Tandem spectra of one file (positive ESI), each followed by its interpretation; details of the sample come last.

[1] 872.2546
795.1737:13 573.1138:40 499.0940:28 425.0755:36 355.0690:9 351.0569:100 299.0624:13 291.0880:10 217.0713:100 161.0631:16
No confident match or formula. RT = 695 s

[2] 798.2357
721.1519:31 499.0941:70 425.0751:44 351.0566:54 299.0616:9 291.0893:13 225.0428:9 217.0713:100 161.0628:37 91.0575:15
No annotation. RT = 702 s

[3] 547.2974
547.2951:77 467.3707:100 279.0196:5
Not annotated. RT = 709 s

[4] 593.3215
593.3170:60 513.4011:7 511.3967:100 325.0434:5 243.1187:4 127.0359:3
Unassigned. RT = 710 s

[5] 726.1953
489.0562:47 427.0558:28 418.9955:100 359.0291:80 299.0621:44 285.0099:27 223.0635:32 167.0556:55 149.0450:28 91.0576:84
Unknown. RT = 714 s

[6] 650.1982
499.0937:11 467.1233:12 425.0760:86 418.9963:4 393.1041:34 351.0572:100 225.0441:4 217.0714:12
No annotation. RT = 717 s

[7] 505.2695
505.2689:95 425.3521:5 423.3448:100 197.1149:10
Unknown. RT = 718 s

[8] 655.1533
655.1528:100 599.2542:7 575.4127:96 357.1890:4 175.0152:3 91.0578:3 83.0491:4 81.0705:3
No confident match or formula. RT = 724 s

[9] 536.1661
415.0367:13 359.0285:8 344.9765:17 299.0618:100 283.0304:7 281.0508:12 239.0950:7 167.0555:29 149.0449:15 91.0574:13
No confident match or formula. RT = 724 s

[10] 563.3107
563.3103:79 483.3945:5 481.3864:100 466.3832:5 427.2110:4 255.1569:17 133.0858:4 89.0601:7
Not annotated. RT = 735 s

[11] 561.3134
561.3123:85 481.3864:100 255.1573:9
Unknown. RT = 737 s

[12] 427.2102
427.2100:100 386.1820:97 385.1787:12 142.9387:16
Unknown. RT = 737 s

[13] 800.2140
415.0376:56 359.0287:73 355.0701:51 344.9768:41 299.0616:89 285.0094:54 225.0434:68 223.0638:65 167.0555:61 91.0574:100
No confident match or formula. RT = 743 s

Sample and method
Source given for the study: environmental samples
Instrument: Q Exactive
Preparation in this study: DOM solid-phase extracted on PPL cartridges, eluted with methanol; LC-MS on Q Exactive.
Extract: PPL solid-phase extraction, methanol
Material: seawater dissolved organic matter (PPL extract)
Setting: water depth 2 m
Project: DOM - Patagonia Fjord
MassIVE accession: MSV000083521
